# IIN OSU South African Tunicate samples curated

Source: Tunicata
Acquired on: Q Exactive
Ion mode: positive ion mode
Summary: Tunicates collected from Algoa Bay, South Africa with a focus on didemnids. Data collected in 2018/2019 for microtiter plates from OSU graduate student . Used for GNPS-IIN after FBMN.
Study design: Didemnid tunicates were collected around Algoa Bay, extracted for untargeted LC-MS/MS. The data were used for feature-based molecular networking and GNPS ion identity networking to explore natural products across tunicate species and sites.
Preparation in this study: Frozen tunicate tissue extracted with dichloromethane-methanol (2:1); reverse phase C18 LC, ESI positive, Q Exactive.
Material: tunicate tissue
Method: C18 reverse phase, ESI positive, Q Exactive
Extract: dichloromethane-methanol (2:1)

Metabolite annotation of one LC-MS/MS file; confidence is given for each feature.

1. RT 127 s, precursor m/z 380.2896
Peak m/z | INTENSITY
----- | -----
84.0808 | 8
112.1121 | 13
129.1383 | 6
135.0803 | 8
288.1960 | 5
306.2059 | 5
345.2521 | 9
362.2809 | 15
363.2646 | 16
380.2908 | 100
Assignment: Likely formula C21H37N3O3 ([M+H]+, ion C21H38N3O3+).
Assigned peaks: 84.0808 = C5H10N+ | 112.1121 = C7H14N+ | 129.1383 = C7H17N2+ | 135.0803 = C9H11O+ | 288.1960 = C18H26NO2+ loss of C3H12N2O | 306.2059 = C18H28NO3+ loss of C3H10N2 | 345.2521 = C21H33N2O2+ loss of H2O + NH3 | 362.2809 = C21H36N3O2+ loss of H2O | 363.2646 = C21H35N2O3+ loss of NH3 | 380.2908 = C21H38N3O3+ precursor

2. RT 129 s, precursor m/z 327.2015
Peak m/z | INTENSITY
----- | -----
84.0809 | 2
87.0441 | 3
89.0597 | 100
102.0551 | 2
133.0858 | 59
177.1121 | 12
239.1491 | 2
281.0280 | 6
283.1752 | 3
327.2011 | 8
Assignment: The ion is C14H31O8+. Likely class: Organooxygen compounds.
Assigned peaks: 89.0597 = C4H9O2+ | 133.0858 = C6H13O3+ | 177.1121 = C8H17O4+ | 327.2011 = C14H31O8+ precursor

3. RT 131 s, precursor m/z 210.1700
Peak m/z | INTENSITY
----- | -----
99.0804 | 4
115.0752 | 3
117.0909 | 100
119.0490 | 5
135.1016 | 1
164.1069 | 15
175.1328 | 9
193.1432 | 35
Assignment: Likely formula C9H20O4 ([M+NH4]+, ion C9H24NO4+). Likely class: Organooxygen compounds.
Structure candidates for C9H20O4 [M+NH4]+, most likely first: 1-[2-(2-hydroxypropoxy)propoxy]propan-2-ol, CC(O)COCC(C)OCC(C)O: 0.12 | 3-[3-(3-hydroxypropoxy)propoxy]propan-1-ol, OCCCOCCCOCCCO: 0.08 | something else: 0.80
Assigned peaks: 117.0909 = C6H13O2+ loss of C3H11NO2 | 175.1328 = C9H19O3+ loss of H2O + NH3 | 193.1432 = C9H21O4+ loss of NH3

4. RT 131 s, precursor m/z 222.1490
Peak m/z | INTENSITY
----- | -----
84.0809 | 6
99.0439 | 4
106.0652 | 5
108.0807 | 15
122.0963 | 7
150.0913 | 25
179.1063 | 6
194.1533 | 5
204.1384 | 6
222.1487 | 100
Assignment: The ion is C13H20NO2+.
Assigned peaks: 84.0809 = C5H10N+ | 99.0439 = C5H7O2+ | 106.0652 = C7H8N+ | 108.0807 = C7H10N+ | 122.0963 = C8H12N+ | 150.0913 = C9H12NO+ loss of C4H8O | 179.1063 = C11H15O2+ loss of C2H5N | 194.1533 = C12H20NO+ loss of CO | 204.1384 = C13H18NO+ loss of H2O | 222.1487 = C13H20NO2+ precursor

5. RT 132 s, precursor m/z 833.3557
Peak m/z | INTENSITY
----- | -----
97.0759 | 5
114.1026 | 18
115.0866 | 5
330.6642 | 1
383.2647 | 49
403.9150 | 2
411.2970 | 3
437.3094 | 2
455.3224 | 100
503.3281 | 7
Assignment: Not annotated.

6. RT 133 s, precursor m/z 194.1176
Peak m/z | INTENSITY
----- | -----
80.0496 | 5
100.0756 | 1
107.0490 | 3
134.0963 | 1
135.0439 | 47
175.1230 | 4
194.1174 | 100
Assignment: Likely formula C11H15NO2 ([M+H]+, ion C11H16NO2+).
Structure candidates for C11H15NO2 [M+H]+, most likely first: CNC(C)Cc1cccc(C(=O)O)c1 (in silico): 0.07 | 1,3-Benzodioxolylbutanamine, CCC(N)Cc1ccc2c(c1)OCO2: 0.07 | 2-phenyl-2-(propan-2-ylamino)acetic acid, CC(C)NC(C(=O)O)c1ccccc1: 0.03 | something else: 0.83
Assigned peaks: 80.0496 = C5H6N+ | 107.0490 = C7H7O+ loss of C4H9NO | 135.0439 = C8H7O2+ loss of C3H9N | 194.1174 = C11H16NO2+ precursor

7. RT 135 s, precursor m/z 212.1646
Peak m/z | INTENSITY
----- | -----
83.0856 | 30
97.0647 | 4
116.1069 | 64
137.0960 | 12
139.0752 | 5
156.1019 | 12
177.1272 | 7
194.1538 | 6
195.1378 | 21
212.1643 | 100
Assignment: The ion is C12H22NO2+.
Assigned peaks: 83.0856 = C6H11+ | 97.0647 = C6H9O+ | 116.1069 = C6H14NO+ loss of C6H8O | 137.0960 = C9H13O+ loss of C3H9NO | 139.0752 = C8H11O2+ loss of C4H11N | 156.1019 = C8H14NO2+ loss of C4H8 | 177.1272 = C12H17O+ loss of H2O + NH3 | 194.1538 = C12H20NO+ loss of H2O | 195.1378 = C12H19O2+ loss of NH3 | 212.1643 = C12H22NO2+ precursor

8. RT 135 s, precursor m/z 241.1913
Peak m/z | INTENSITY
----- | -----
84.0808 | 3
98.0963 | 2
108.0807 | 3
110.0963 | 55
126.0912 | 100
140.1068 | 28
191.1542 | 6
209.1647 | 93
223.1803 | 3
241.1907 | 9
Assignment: The ion is C13H25N2O2+.
Assigned peaks: 110.0963 = C7H12N+ | 126.0912 = C7H12NO+ | 140.1068 = C8H14NO+ | 191.1542 = C12H19N2+ loss of CH6O2 | 209.1647 = C12H21N2O+ loss of CH4O | 241.1907 = C13H25N2O2+ precursor

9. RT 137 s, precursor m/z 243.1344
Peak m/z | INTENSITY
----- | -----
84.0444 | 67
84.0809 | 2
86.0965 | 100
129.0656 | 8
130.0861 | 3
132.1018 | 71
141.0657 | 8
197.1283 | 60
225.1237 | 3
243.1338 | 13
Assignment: Likely formula C11H18N2O4 ([M+H]+, ion C11H19N2O4+). Likely class: Carboxylic acids and derivatives.
Structure candidates for C11H18N2O4 [M+H]+, most likely first: 3-(5-butan-2-yl-3,6-dioxopiperazin-2-yl)propanoic acid, CCC(C)C1NC(=O)C(CCC(=O)O)NC1=O: 0.07 | PyroglutamylIsoleucine, CCC(C)C(NC(=O)C1CCC(=O)N1)C(=O)O: 0.06 | Pyroglutamylleucine, CC(C)CC(NC(=O)C1CCC(=O)N1)C(=O)O: 0.05 | something else: 0.82
Assigned peaks: 84.0444 = C4H6NO+ | 86.0965 = C5H12N+ | 129.0656 = C5H9N2O2+ | 132.1018 = C6H14NO2+ | 141.0657 = C6H9N2O2+ | 197.1283 = C10H17N2O2+ loss of CH2O2 | 243.1338 = C11H19N2O4+ precursor

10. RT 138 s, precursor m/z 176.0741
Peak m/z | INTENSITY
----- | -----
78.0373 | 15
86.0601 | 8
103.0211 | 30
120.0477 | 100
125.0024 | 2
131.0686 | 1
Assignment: Likely formula C7H13NO2S ([M+H]+, ion C7H14NO2S+).
Structure candidates for C7H13NO2S [M+H]+, most likely first: S-(2-acetamidoethyl) propanethioate, CCC(=O)SCCNC(C)=O (in silico): 0.15 | S-[2-(propanoylamino)ethyl] ethanethioate, CCC(=O)NCCSC(C)=O: 0.04 | something else: 0.81
Assigned peaks: 78.0373 = C2H8NS+ loss of C5H6O2 | 86.0601 = C4H8NO+ loss of C3H6OS | 103.0211 = C4H7OS+ loss of C3H7NO | 120.0477 = C4H10NOS+ loss of C3H4O

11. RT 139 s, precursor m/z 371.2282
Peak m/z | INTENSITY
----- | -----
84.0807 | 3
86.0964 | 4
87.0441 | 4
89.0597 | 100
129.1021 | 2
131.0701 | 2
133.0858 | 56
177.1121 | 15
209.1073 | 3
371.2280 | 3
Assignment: [M+H]+ of C16H34O9: Octaethylene glycol, OCCOCCOCCOCCOCCOCCOCCOCCO. Likely class: Organooxygen compounds.
Structure candidates for C16H34O9 [M+H]+, most likely first: Octaethylene glycol, OCCOCCOCCOCCOCCOCCOCCOCCO: 0.92 | something else: 0.08
Assigned peaks: 89.0597 = C4H9O2+ from *CCOCCO | 133.0858 = C6H13O3+ from *CCOCCOCCO | 177.1121 = C8H17O4+ from *CCOCCOCCOCCO | 371.2280 = C16H35O9+ precursor

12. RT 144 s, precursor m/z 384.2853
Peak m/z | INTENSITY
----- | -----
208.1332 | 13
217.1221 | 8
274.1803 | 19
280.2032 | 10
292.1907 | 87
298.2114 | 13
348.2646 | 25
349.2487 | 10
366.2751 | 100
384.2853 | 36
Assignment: Tentative composition C20H38N3O4+.
Assigned peaks: 208.1332 = C12H18NO2+ | 274.1803 = C17H24NO2+ | 292.1907 = C17H26NO3+ loss of C3H12N2O | 298.2114 = C15H28N3O3+ loss of C5H10O | 348.2646 = C20H34N3O2+ loss of 2 H2O | 349.2487 = C20H33N2O3+ loss of H2O + NH3 | 366.2751 = C20H36N3O3+ loss of H2O | 384.2853 = C20H38N3O4+ precursor

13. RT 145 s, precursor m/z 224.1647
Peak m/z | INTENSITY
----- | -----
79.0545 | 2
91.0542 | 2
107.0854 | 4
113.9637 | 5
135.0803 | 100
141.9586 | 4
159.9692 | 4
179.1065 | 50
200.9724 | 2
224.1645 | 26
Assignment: The ion is C13H22NO2+.
Assigned peaks: 135.0803 = C9H11O+ loss of C4H11NO | 179.1065 = C11H15O2+ loss of C2H7N | 224.1645 = C13H22NO2+ precursor

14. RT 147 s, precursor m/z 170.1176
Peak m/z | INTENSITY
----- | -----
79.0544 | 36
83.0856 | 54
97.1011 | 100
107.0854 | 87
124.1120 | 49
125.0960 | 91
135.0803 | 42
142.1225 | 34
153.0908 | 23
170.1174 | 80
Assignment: The ion is C9H16NO2+.
Assigned peaks: 79.0544 = C6H7+ loss of C3H9NO2 | 83.0856 = C6H11+ loss of C3H5NO2 | 97.1011 = C7H13+ loss of C2H3NO2 | 107.0854 = C8H11+ loss of CH5NO2 | 124.1120 = C8H14N+ loss of CH2O2 | 125.0960 = C8H13O+ loss of CH3NO | 135.0803 = C9H11O+ loss of H2O + NH3 | 142.1225 = C8H16NO+ loss of CO | 153.0908 = C9H13O2+ loss of NH3 | 170.1174 = C9H16NO2+ precursor

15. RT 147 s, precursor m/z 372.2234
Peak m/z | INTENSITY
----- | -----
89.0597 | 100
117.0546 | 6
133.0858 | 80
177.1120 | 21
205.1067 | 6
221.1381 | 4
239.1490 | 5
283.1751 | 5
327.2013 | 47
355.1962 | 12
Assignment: Likely formula C15H30O9 ([M+NH4]+, ion C15H34NO9+). Likely class: Carboxylic acids and derivatives.
Structure candidates for C15H30O9 [M+NH4]+, most likely first: O=C(O)CCOCCOCCOCCOCCOCCOCCO: 0.43 | COC(=O)COCCOCCOCCOCCOCCOCCO: 0.09 | something else: 0.48
Assigned peaks: 89.0597 = C4H9O2+ | 117.0546 = C5H9O3+ | 133.0858 = C6H13O3+ | 177.1120 = C8H17O4+ | 239.1490 = C10H23O6+ | 283.1751 = C12H27O7+ loss of C3H7NO2 | 327.2013 = C14H31O8+ loss of CH3NO | 355.1962 = C15H31O9+ loss of NH3

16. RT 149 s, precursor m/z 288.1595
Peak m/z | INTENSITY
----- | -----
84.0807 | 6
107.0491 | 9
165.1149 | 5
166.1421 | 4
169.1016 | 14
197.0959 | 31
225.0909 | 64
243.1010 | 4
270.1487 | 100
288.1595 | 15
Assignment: Tentative composition C17H22NO3+.
Structure candidates for C17H21NO3 [M+H]+, most likely first: galanthamine, COc1ccc2c3c1OC1CC(O)C=CC31CCN(C)C2: 0.12 | something else: 0.88
Assigned peaks: 84.0807 = C5H10N+ | 107.0491 = C7H7O+ | 169.1016 = C13H13+ | 197.0959 = C14H13O+ loss of C3H9NO2 | 225.0909 = C15H13O2+ loss of C2H9NO | 270.1487 = C17H20NO2+ loss of H2O | 288.1595 = C17H22NO3+ precursor

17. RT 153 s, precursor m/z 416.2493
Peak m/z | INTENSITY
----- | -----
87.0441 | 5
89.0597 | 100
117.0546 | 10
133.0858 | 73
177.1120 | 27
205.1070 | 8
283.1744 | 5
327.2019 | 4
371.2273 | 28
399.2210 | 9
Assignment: Likely formula C17H34O10 ([M+NH4]+, ion C17H38NO10+).
Structure candidates for C17H34O10 [M+NH4]+, most likely first: O=COCCOCCOCCOCCOCCOCCOCCOCCO (in silico): 0.20 | something else: 0.80
Assigned peaks: 87.0441 = C4H7O2+ | 89.0597 = C4H9O2+ | 117.0546 = C5H9O3+ | 133.0858 = C6H13O3+ | 177.1120 = C8H17O4+ | 205.1070 = C9H17O5+ | 283.1744 = C12H27O7+ | 371.2273 = C16H35O9+ loss of CH3NO | 399.2210 = C17H35O10+ loss of NH3

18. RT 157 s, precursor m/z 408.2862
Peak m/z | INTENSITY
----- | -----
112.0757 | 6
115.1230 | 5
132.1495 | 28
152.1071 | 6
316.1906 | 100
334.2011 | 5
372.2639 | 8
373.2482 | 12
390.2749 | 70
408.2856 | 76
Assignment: Likely formula C22H37N3O4 ([M+H]+, ion C22H38N3O4+).
Assigned peaks: 112.0757 = C6H10NO+ | 115.1230 = C6H15N2+ | 132.1495 = C6H18N3+ | 152.1071 = C9H14NO+ | 316.1906 = C19H26NO3+ loss of C3H12N2O | 334.2011 = C19H28NO4+ loss of C3H10N2 | 372.2639 = C22H34N3O2+ loss of 2 H2O | 373.2482 = C22H33N2O3+ loss of H2O + NH3 | 390.2749 = C22H36N3O3+ loss of H2O | 408.2856 = C22H38N3O4+ precursor

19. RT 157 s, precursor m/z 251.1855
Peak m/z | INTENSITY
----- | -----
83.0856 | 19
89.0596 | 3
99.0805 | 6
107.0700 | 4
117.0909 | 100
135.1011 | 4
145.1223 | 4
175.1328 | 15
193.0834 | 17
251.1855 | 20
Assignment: Likely formula C12H26O5 ([M+H]+, ion C12H27O5+). Likely class: Organooxygen compounds.
Structure candidates for C12H26O5 [M+H]+, most likely first: CC(O)COCC(C)OC(C)COCC(C)O: 0.29 | Tetrapropylene glycol, CC(O)COC(C)COC(C)COC(C)CO: 0.18 | CC(O)COC(C)COCC(C)OCC(C)O: 0.17 | 1-[2-[2-(2-hydroxypropoxy)propoxy]propoxy]propan-2-ol, CC(O)COCC(C)OCC(C)OCC(C)O: 0.09 | 3-[3-[3-(3-hydroxypropoxy)propoxy]propoxy]propan-1-ol, OCCCOCCCOCCCOCCCO: 0.09 | something else: 0.18
Assigned peaks: 83.0856 = C6H11+ | 99.0805 = C6H11O+ | 117.0909 = C6H13O2+ | 145.1223 = C8H17O2+ | 175.1328 = C9H19O3+ loss of C3H8O2 | 251.1855 = C12H27O5+ precursor

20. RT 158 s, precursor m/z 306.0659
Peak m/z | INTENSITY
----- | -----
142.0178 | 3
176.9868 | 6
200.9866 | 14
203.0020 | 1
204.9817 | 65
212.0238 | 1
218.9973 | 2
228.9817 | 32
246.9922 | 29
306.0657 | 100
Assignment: The ion is C13H18Cl2NO3+.
Assigned peaks: 142.0178 = C4H10Cl2N+ | 176.9868 = C7H7Cl2O+ | 200.9866 = C9H7Cl2O+ | 204.9817 = C8H7Cl2O2+ | 228.9817 = C10H7Cl2O2+ loss of C3H11NO | 246.9922 = C10H9Cl2O3+ loss of C3H9N | 306.0657 = C13H18Cl2NO3+ precursor
